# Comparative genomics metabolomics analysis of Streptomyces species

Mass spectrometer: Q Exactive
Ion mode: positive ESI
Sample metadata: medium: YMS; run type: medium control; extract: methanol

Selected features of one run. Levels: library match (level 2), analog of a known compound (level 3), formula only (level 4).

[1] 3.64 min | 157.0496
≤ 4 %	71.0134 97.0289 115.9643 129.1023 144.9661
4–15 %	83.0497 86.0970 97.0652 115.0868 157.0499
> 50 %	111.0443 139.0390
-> Main product ions: 139.0390 C7H7O3+, 111.0443 C6H7O2+. Ion C7H9O4+, likely [M+H]+ of C7H8O4; structure open. (p = 0.94)

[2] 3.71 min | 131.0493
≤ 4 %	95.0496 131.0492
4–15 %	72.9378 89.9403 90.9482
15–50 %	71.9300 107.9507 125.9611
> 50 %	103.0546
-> Neutral formula C9H8O2 ([M+H-H2O]+); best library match Cinnamic acid, SMILES c1(C=CC(=O)O)ccccc1. (Cinnamic acids and derivatives)

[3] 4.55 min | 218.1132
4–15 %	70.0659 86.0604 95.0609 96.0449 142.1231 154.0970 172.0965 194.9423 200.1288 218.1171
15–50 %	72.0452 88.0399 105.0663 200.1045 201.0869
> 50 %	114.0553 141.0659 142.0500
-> Ion C8H16N3O4+, likely [M+H]+ of C8H15N3O4; structure open. (p = 0.97)

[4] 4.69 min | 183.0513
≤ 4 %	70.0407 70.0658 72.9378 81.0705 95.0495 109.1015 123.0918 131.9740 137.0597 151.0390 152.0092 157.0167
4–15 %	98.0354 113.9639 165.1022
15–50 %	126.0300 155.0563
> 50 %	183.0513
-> Peaks explained: 155.0563 C5H7N4O2+, 126.0300 C4H4N3O2+, 98.0354 C3H4N3O+. Ion C6H7N4O3+, likely [M+H]+ of C6H6N4O3; structure open. (p = 0.97).
Chance of each structure for C6H6N4O3 [M+H]+: 1-methyluric acid, Cn1c(=O)[nH]c2[nH]c(=O)[nH]c2c1=O 44% | CN1C(=O)NC(=N)C(=NC=O)C1=O 10% | other 46%

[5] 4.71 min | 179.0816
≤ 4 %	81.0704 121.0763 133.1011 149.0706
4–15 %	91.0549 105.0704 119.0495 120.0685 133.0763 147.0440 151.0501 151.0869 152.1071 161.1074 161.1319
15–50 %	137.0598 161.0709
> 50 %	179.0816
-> Composition C9H11N2O2+; not identified further. (p = 0.99)

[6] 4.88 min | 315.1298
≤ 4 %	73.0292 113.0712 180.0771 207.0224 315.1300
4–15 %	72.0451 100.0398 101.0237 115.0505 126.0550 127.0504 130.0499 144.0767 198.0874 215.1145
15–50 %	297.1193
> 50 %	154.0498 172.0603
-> Assigned ions: 297.1193 C12H17N4O5+, 172.0603 C7H10NO4+, 154.0498 C7H8NO3+, 101.0237 C4H5O3+. Ion C12H19N4O6+, likely [M+H]+ of C12H18N4O6; structure open. (p = 0.89)

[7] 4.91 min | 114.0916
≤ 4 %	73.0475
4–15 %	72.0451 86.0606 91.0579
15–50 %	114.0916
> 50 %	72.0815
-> Fragment formulas: 86.0606 C4H8NO+, 72.0815 C4H10N+, 72.0451 C3H6NO+. Ion C6H12NO+, likely [M+H]+ of C6H11NO; structure open. (p = 0.92)

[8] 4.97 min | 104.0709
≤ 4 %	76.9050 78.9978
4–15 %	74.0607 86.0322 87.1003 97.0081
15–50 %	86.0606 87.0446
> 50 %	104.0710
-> Fragments: 87.0446 C4H7O2+, 86.0606 C4H8NO+, 74.0607 C3H8NO+. Composition C4H10NO2+; not identified further. Possibly formed in the source. (p = 0.93)

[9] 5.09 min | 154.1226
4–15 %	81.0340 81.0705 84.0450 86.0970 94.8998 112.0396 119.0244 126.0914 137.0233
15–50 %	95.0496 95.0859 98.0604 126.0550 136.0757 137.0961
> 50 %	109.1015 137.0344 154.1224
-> Assigned ions: 109.1015 C8H13+, 95.0859 C7H11+. Composition C9H16NO+; not identified further. (p = 0.99)

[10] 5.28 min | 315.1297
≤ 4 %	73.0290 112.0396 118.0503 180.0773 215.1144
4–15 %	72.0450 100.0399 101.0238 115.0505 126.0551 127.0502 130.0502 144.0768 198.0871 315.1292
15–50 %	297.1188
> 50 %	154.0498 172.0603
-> Fragment formulas: 297.1188 C12H17N4O5+, 172.0603 C7H10NO4+, 154.0498 C7H8NO3+, 101.0238 C4H5O3+. Ion C12H19N4O6+, likely [M+H]+ of C12H18N4O6; structure open. (p = 0.89)

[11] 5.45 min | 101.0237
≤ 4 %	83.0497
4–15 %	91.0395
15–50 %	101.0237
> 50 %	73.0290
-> Composition C4H5O3+; not identified further. Possibly formed in the source. (p = 0.90)

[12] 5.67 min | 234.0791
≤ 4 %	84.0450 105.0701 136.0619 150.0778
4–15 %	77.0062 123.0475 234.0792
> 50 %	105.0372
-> Ion formula probably C9H16NO4S+. (p = 0.61)

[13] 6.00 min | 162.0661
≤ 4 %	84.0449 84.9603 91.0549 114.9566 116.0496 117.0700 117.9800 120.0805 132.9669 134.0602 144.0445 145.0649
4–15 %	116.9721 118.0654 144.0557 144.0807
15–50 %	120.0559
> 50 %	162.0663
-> Assigned ions: 144.0557 C8H6N3+, 120.0559 C6H6N3+. Ion C8H8N3O+, likely [M+H]+ of C8H7N3O; structure open. (p = 0.93)

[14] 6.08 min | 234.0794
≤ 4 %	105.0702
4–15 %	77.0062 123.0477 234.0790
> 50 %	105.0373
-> Ion formula probably C9H16NO4S+. (p = 0.61)

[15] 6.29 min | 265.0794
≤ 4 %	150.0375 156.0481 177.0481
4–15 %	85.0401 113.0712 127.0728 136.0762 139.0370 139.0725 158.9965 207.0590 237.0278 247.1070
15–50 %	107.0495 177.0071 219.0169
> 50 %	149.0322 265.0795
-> Peaks explained: 149.0322 C5H6N2NaO2+, 139.0370 C5H8NaO3+, 136.0762 C8H10NO+, 113.0712 C5H9N2O+, 107.0495 C7H7O+, 85.0401 C3H5N2O+. Ion C10H14N2NaO5+, likely [M+Na]+ of C10H14N2O5; structure open. (p = 0.99).
Chance of each structure for C10H14N2O5 [M+Na]+: Thymidine, Cc1cn(C2CC(O)C(CO)O2)c(=O)[nH]c1=O 14% | other 86%

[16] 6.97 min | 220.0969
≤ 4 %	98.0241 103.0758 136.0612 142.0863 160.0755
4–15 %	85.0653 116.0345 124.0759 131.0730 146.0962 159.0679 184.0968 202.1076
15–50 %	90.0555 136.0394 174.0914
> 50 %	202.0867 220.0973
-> Fragment formulas: 202.0867 C12H12NO2+, 174.0914 C11H12NO+, 136.0394 C7H6NO2+, 90.0555 C3H8NO2+. Composition C12H14NO3+; not identified further. (p = 1.00)

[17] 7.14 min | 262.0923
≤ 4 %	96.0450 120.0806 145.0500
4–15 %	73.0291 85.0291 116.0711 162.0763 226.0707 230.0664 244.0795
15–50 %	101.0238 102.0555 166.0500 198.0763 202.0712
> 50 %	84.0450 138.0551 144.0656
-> Peaks explained: 144.0656 C6H10NO3+, 84.0450 C4H6NO+. Composition C10H16NO7+; not identified further. Likely class: Carboxylic acids and derivatives. (p = 1.00)

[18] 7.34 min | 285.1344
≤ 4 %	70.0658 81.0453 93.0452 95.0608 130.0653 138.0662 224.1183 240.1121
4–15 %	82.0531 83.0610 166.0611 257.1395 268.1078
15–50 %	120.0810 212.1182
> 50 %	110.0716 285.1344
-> Peaks explained: 212.1182 C13H14N3+, 120.0810 C8H10N+, 110.0716 C5H8N3+. Ion C15H17N4O2+, likely [M+H]+ of C15H16N4O2; structure open. Likely class: Carboxylic acids and derivatives. (p = 0.85).
Chance of each structure: CYCLO(-HIS-PHE), O=C1NC(Cc2cnc[nH]2)C(=O)NC1Cc1ccccc1 as [M+H]+ 58% | Phe-his, NC(Cc1ccccc1)C(=O)NC(Cc1cnc[nH]1)C(=O)O as [M+H-H2O]+ 9% | other 33%

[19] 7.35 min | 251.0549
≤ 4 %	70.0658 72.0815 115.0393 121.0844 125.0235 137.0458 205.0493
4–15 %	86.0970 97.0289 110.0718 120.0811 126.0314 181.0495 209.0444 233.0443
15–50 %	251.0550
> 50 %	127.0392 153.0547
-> Main product ions: 233.0443 C12H9O5+, 209.0444 C10H9O5+, 181.0495 C9H9O4+, 153.0547 C8H9O3+, 127.0392 C6H7O3+, 97.0289 C5H5O2+. Ion C12H11O6+, likely [M+H]+ of C12H10O6; structure open. (p = 0.95).
Chance of each structure for C12H10O6 [M+H]+: Diphlorethol, Oc1cc(O)cc(Oc2c(O)cc(O)cc2O)c1 17% | O=c1ccoc(CCc2occc(=O)c2O)c1O (in silico) 4% | other 79%

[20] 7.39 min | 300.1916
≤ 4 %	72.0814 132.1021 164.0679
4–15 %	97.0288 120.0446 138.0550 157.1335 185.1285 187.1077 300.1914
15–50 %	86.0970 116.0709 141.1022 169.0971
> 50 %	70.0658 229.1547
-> Ion C14H26N3O4+, likely [M+H]+ of C14H25N3O4; structure open. (p = 0.97).
Chance of each structure for C14H25N3O4 [M+H]+: Ala-Pro-Ile, CCC(C)C(NC(=O)C1CCCN1C(=O)C(C)N)C(=O)O 48% | Ala-Pro-Leu, CC(C)CC(NC(=O)C1CCCN1C(=O)C(C)N)C(=O)O 12% | other 40%
